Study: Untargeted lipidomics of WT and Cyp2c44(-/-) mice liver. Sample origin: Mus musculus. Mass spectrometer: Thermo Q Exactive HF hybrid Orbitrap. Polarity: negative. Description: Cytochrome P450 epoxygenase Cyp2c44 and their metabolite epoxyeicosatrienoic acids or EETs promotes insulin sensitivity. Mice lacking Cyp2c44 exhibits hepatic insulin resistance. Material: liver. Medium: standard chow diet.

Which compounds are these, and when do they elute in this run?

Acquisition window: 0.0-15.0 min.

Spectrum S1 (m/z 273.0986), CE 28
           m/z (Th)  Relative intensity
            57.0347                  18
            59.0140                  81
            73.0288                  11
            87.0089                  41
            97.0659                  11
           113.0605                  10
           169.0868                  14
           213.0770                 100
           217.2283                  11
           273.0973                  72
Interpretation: Composition C12H17O7-; not identified further. Retention 1.21 min.
Peak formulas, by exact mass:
- 57.0347 C3H5O-
- 59.0140 C2H3O2-
- 73.0288 C3H5O2-
- 87.0089 C3H3O3-
- 97.0659 C6H9O-
- 113.0605 C6H9O2-
- 169.0868 C9H13O3-
- 213.0770 C10H13O5- (loss of C2H4O2)
- 273.0973 precursor

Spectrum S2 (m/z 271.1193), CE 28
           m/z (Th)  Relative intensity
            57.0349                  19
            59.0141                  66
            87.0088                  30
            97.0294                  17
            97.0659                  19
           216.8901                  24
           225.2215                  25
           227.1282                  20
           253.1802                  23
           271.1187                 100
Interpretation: Composition C13H19O6-; not identified further. Retention 1.07 min.
Peak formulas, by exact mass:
- 57.0349 C3H5O-
- 59.0141 C2H3O2-
- 87.0088 C3H3O3-
- 97.0294 C5H5O2-
- 97.0659 C6H9O-
- 227.1282 C12H19O4- (loss of CO2)
- 271.1187 precursor

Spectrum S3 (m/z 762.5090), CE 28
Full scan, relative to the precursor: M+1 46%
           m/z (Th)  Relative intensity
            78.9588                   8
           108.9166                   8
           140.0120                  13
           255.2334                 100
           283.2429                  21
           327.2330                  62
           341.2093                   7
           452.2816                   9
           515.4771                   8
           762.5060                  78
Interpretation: Level 3: PE 16:0_22:6 | C43H74NO8P | [M-H]-. Retention 0.61 min.
Peak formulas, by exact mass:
- 78.9588 O3P-
- 140.0120 C2H7NO4P-
- 255.2334 C16H31O2-
- 283.2429 C21H31-
- 327.2330 C22H31O2-
- 341.2093 C15H34O6P-
- 452.2816 C28H38NO4-
- 762.5060 precursor

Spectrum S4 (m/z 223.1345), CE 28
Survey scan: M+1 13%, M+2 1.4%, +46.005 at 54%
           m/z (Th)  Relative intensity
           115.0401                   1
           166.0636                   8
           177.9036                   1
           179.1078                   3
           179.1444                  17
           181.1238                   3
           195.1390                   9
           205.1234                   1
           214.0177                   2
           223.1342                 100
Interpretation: Composition C13H19O3-; not identified further. Retention 2.06 min.
Peak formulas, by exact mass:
- 115.0401 C5H7O3-
- 166.0636 C9H10O3-•
- 179.1078 C11H15O2- (loss of C2H4O)
- 179.1444 C12H19O- (loss of CO2)
- 181.1238 C11H17O2- (loss of C2H2O)
- 195.1390 C12H19O2- (loss of CO)
- 205.1234 C13H17O2- (loss of H2O)
- 223.1342 precursor

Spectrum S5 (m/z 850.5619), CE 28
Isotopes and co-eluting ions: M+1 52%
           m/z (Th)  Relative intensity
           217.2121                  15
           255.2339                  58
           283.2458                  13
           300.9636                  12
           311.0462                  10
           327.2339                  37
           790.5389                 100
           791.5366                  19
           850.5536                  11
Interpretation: Head-group and chain ions give phosphatidylcholine: PC 16:0_22:6, C46H80NO8P, [M+HCOO]-. Double-bond positions are not determined. Retention 0.62 min.
Peak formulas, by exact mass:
- 255.2339 C16H31O2-
- 327.2339 C22H31O2-
- 790.5389 C45H77NO8P- (loss of C2H4O2)
- 850.5536 precursor

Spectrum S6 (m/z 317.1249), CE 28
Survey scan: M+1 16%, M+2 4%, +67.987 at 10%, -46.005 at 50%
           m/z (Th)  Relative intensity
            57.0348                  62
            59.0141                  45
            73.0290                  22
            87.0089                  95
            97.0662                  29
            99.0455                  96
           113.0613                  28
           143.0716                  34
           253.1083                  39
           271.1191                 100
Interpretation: Composition C14H21O8-; not identified further. Retention 1.58 min.
Peak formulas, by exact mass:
- 57.0348 C3H5O-
- 59.0141 C2H3O2-
- 73.0290 C3H5O2-
- 87.0089 C3H3O3-
- 97.0662 C6H9O-
- 99.0455 C5H7O2-
- 113.0613 C6H9O2-
- 143.0716 C7H11O3-
- 253.1083 C13H17O5- (loss of CH2O2 + H2O)
- 271.1191 C13H19O6- (loss of CH2O2)

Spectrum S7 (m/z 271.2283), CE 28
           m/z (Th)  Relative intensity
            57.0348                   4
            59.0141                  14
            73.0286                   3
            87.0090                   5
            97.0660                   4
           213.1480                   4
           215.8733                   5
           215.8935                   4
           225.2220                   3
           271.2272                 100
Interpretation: Composition C16H31O3-; not identified further. Retention 0.78 min.
Peak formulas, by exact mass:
- 57.0348 C3H5O-
- 59.0141 C2H3O2-
- 87.0090 C3H3O3-
- 97.0660 C6H9O-
- 225.2220 C15H29O- (loss of CH2O2)
- 271.2272 precursor

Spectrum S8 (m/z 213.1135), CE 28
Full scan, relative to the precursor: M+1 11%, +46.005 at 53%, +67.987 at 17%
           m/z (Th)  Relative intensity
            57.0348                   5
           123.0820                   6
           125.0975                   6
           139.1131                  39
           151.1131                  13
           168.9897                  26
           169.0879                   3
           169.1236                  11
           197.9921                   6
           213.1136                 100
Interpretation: Composition C11H17O4-; not identified further. Retention 1.50 min.
Peak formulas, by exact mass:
- 57.0348 C3H5O-
- 123.0820 C8H11O- (loss of C3H6O3)
- 125.0975 C8H13O- (loss of C3H4O3)
- 139.1131 C9H15O- (loss of C2H2O3)
- 151.1131 C10H15O- (loss of CH2O3)
- 169.0879 C9H13O3- (loss of C2H4O)
- 169.1236 C10H17O2- (loss of CO2)
- 213.1136 precursor

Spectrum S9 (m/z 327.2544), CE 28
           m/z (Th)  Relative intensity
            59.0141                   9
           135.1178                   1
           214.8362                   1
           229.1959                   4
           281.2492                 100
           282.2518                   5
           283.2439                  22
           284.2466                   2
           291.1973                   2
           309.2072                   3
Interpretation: Composition C19H35O4-; not identified further. Likely class: Fatty Acyls. Retention 0.53 min.
Peak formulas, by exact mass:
- 59.0141 C2H3O2-
- 229.1959 C17H25- (loss of C2H10O4)
- 281.2492 C18H33O2- (loss of CH2O2)

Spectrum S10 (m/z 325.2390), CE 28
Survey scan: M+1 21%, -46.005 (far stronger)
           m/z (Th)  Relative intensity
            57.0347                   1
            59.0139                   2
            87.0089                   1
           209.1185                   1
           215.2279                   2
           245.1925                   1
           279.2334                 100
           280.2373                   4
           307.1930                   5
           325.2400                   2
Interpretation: Composition C19H33O4-; not identified further. Likely class: Fatty Acyls. Retention 0.53 min.
Peak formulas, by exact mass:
- 279.2334 C18H31O2- (loss of CH2O2)
- 325.2400 precursor

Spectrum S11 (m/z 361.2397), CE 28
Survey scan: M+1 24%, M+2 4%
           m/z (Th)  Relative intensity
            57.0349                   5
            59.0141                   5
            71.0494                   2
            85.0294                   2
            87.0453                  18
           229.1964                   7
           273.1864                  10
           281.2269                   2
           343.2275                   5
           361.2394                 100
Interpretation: FA 22:5;O2, C22H34O4, [M-H]- (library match). Retention 2.67 min.
Peak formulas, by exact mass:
- 57.0349 C3H5O-
- 59.0141 C2H3O2-
- 71.0494 C4H7O-
- 85.0294 C4H5O2-
- 87.0453 C4H7O2-
- 229.1964 C17H25-
- 273.1864 C18H25O2- (loss of C4H8O2)
- 281.2269 C21H29- (loss of CH4O4)
- 343.2275 C22H31O3- (loss of H2O)
- 361.2394 precursor

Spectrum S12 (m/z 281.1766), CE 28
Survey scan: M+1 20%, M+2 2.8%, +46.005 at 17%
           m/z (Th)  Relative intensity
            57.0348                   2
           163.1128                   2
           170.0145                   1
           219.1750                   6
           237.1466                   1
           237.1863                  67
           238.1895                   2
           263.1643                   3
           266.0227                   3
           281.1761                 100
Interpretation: C16H25O4-; most likely C16H26O4 as [M-H]-. No structure assigned. Retention 2.03 min.
Peak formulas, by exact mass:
- 219.1750 C15H23O- (loss of CH2O3)
- 237.1863 C15H25O2- (loss of CO2)
- 281.1761 precursor

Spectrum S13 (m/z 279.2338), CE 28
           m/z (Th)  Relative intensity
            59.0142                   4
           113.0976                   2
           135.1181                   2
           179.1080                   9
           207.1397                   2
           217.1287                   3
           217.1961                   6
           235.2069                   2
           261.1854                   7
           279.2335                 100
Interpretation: C18H31O2-; most likely C18H32O2 as [M-H]-. No structure assigned. Retention 2.97 min.
Peak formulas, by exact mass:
- 59.0142 C2H3O2-
- 113.0976 C7H13O-
- 135.1181 C10H15-
- 179.1080 C11H15O2-
- 207.1397 C13H19O2- (loss of C5H12)
- 217.1961 C16H25- (loss of C2H6O2)
- 235.2069 C16H27O- (loss of C2H4O)
- 279.2335 precursor

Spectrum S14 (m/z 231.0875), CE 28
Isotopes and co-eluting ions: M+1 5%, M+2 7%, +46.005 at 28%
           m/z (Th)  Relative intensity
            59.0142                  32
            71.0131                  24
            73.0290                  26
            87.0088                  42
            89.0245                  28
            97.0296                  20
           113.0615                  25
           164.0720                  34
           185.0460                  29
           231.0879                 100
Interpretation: Composition C10H15O6-; not identified further. Retention 1.41 min.
Peak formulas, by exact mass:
- 59.0142 C2H3O2-
- 71.0131 C3H3O2-
- 73.0290 C3H5O2-
- 87.0088 C3H3O3-
- 89.0245 C3H5O3-
- 97.0296 C5H5O2-
- 113.0615 C6H9O2-
- 185.0460 C8H9O5- (loss of C2H6O)
- 231.0879 precursor

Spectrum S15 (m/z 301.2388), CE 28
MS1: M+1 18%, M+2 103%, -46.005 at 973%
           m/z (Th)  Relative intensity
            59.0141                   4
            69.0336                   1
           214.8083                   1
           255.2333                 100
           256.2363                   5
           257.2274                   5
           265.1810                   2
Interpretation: Composition C17H33O4-; not identified further. Retention 0.53 min.
Peak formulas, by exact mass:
- 255.2333 C16H31O2- (loss of CH2O2)

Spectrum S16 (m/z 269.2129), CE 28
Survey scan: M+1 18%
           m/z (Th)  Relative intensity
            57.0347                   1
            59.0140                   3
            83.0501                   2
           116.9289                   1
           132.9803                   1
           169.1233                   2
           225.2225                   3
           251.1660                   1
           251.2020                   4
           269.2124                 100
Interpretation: C16H29O3-; most likely C16H30O3 as [M-H]-. No structure assigned. Retention 2.97 min.
Peak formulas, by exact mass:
- 57.0347 C3H5O-
- 59.0140 C2H3O2-
- 83.0501 C5H7O-
- 169.1233 C10H17O2-
- 225.2225 C15H29O- (loss of CO2)
- 251.2020 C16H27O2- (loss of H2O)
- 269.2124 precursor

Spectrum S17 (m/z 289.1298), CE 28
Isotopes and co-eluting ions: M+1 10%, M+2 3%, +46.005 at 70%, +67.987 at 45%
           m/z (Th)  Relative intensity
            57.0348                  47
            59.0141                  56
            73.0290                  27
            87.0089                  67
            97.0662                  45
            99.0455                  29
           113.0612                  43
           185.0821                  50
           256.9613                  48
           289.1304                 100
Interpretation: Composition C13H21O7-; not identified further. Retention 1.51 min.
Peak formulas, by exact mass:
- 57.0348 C3H5O-
- 59.0141 C2H3O2-
- 73.0290 C3H5O2-
- 87.0089 C3H3O3-
- 97.0662 C6H9O-
- 99.0455 C5H7O2-
- 113.0612 C6H9O2-
- 185.0821 C9H13O4-
- 289.1304 precursor

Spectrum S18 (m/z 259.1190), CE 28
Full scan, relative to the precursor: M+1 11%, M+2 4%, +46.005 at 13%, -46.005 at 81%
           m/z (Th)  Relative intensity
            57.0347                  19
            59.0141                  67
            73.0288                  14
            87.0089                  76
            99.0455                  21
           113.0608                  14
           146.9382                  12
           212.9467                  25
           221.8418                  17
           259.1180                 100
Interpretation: Composition C12H19O6-; not identified further. Retention 1.72 min.
Peak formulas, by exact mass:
- 57.0347 C3H5O-
- 59.0141 C2H3O2-
- 73.0288 C3H5O2-
- 87.0089 C3H3O3-
- 99.0455 C5H7O2-
- 113.0608 C6H9O2-
- 259.1180 precursor

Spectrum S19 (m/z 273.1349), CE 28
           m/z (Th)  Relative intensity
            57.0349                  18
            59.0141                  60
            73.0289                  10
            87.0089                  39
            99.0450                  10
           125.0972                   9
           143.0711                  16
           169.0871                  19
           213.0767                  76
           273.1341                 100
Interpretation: Composition C13H21O6-; not identified further. Retention 1.08 min.
Peak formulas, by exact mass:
- 57.0349 C3H5O-
- 59.0141 C2H3O2-
- 73.0289 C3H5O2-
- 87.0089 C3H3O3-
- 99.0450 C5H7O2-
- 125.0972 C8H13O-
- 143.0711 C7H11O3-
- 169.0871 C9H13O3-
- 213.0767 C10H13O5- (loss of C3H8O)
- 273.1341 precursor

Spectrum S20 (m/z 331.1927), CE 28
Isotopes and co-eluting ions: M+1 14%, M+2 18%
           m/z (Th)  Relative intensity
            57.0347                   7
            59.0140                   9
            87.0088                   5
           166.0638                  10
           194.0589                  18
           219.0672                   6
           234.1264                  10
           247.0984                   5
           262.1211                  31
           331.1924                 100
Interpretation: C20H27O4-; most likely C20H28O4 as [M-H]-. No structure assigned. Retention 1.78 min.
Ranked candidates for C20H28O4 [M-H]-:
- CCC(C)C(=O)C1=C(O)C(=O)C(CC=C(C)C)(CC=C(C)C)C1=O: 0.07
- CC(C)=CCC1(CC=C(C)C)C(=O)C(=O)C(C(=O)CC(C)C)C1=O: 0.06
- none of these: 0.87
Peak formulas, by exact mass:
- 57.0347 C3H5O-
- 59.0140 C2H3O2-
- 87.0088 C3H3O3-
- 166.0638 C9H10O3-•
- 194.0589 C10H10O4-•
- 219.0672 C12H11O4-
- 234.1264 C14H18O3-•
- 247.0984 C14H15O4- (loss of C6H12)
- 262.1211 C15H18O4-•
- 331.1924 precursor

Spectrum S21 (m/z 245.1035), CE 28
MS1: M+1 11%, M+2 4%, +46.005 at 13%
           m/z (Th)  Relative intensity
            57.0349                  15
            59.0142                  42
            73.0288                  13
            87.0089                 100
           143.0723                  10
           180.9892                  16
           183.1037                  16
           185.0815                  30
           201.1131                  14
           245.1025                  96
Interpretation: Composition C11H17O6-; not identified further. Retention 1.19 min.
Peak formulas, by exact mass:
- 57.0349 C3H5O-
- 59.0142 C2H3O2-
- 73.0288 C3H5O2-
- 87.0089 C3H3O3-
- 143.0723 C7H11O3-
- 183.1037 C10H15O3- (loss of CH2O3)
- 185.0815 C9H13O4- (loss of C2H4O2)
- 201.1131 C10H17O4- (loss of CO2)
- 245.1025 precursor

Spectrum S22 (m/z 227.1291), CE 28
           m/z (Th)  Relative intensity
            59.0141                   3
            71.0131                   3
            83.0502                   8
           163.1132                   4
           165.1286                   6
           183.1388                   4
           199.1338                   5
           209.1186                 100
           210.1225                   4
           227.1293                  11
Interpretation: C12H19O4-; most likely C12H20O4 as [M-H]-. No structure assigned. Retention 0.55 min.
Peak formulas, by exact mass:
- 83.0502 C5H7O-
- 165.1286 C11H17O- (loss of CH2O3)
- 183.1388 C11H19O2- (loss of CO2)
- 199.1338 C11H19O3- (loss of CO)
- 209.1186 C12H17O3- (loss of H2O)
- 227.1293 precursor

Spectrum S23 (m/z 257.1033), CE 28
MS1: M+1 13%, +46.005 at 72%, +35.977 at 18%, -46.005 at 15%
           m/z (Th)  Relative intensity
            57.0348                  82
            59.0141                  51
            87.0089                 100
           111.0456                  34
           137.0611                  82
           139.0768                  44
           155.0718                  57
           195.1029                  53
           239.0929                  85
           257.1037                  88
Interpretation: Composition C12H17O6-; not identified further. Retention 1.55 min.
Peak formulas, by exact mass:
- 57.0348 C3H5O-
- 59.0141 C2H3O2-
- 87.0089 C3H3O3-
- 111.0456 C6H7O2-
- 137.0611 C8H9O2-
- 139.0768 C8H11O2-
- 155.0718 C8H11O3-
- 195.1029 C11H15O3- (loss of CH2O3)
- 239.0929 C12H15O5- (loss of H2O)
- 257.1037 precursor

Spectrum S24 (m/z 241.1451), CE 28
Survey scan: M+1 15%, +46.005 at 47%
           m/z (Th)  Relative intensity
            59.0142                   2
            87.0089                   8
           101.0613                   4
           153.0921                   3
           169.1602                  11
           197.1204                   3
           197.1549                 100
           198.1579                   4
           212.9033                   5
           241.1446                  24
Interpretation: C13H21O4-; most likely C13H22O4 as [M-H]-. No structure assigned. Retention 1.87 min.
Peak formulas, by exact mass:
- 87.0089 C3H3O3-
- 101.0613 C5H9O2-
- 169.1602 C11H21O- (loss of C2O3)
- 197.1549 C12H21O2- (loss of CO2)
- 241.1446 precursor

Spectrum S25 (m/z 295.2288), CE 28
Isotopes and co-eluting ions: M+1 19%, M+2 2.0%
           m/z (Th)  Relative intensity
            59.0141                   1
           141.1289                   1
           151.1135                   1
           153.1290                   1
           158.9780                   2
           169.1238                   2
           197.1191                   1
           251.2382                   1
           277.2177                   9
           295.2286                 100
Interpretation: Composition C18H31O3-; not identified further. Likely class: Fatty Acyls. Retention 3.27 min.
Peak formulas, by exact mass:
- 59.0141 C2H3O2-
- 141.1289 C9H17O-
- 151.1135 C10H15O-
- 153.1290 C10H17O-
- 169.1238 C10H17O2-
- 197.1191 C11H17O3- (loss of C7H14)
- 251.2382 C17H31O- (loss of CO2)
- 277.2177 C18H29O2- (loss of H2O)
- 295.2286 precursor

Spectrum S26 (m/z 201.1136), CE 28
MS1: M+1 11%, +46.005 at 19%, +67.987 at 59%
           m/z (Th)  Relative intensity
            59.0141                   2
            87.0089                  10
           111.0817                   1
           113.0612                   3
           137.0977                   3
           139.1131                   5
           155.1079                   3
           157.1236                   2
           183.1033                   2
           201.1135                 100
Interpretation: Composition C10H17O4-; not identified further. Retention 1.63 min.
Peak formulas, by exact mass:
- 59.0141 C2H3O2-
- 87.0089 C3H3O3-
- 111.0817 C7H11O- (loss of C3H6O3)
- 113.0612 C6H9O2- (loss of C4H8O2)
- 137.0977 C9H13O- (loss of CH2O2 + H2O)
- 139.1131 C9H15O- (loss of CH2O3)
- 155.1079 C9H15O2- (loss of CH2O2)
- 157.1236 C9H17O2- (loss of CO2)
- 183.1033 C10H15O3- (loss of H2O)
- 201.1135 precursor

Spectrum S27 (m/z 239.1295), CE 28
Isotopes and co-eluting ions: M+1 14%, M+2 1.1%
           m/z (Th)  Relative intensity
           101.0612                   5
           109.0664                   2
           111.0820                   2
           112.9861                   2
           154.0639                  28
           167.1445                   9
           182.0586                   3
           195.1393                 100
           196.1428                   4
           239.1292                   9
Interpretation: Composition C13H19O4-; not identified further. Retention 2.34 min.
Peak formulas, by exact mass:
- 101.0612 C5H9O2-
- 154.0639 C8H10O3-•
- 167.1445 C11H19O- (loss of C2O3)
- 195.1393 C12H19O2- (loss of CO2)
- 239.1292 precursor

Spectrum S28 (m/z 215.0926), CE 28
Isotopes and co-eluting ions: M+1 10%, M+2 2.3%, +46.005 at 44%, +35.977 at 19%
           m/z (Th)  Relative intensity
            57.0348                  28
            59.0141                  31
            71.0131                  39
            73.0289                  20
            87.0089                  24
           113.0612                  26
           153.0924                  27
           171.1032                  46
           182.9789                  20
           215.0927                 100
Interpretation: Composition C10H15O5-; not identified further. Retention 1.48 min.
Peak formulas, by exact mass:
- 57.0348 C3H5O-
- 59.0141 C2H3O2-
- 71.0131 C3H3O2-
- 73.0289 C3H5O2-
- 87.0089 C3H3O3-
- 113.0612 C6H9O2-
- 153.0924 C9H13O2- (loss of CH2O3)
- 171.1032 C9H15O3- (loss of CO2)
- 215.0927 precursor

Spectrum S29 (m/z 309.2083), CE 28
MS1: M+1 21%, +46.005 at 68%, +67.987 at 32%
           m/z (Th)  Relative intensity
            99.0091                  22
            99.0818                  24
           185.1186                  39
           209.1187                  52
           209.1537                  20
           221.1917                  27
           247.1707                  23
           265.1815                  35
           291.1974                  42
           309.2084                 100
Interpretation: Composition C18H29O4-; not identified further. Retention 2.00 min.
Peak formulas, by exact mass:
- 99.0091 C4H3O3-
- 99.0818 C6H11O-
- 185.1186 C10H17O3-
- 209.1187 C12H17O3-
- 221.1917 C15H25O- (loss of C3H4O3)
- 247.1707 C16H23O2- (loss of C2H6O2)
- 265.1815 C16H25O3- (loss of C2H4O)
- 291.1974 C18H27O3- (loss of H2O)
- 309.2084 precursor
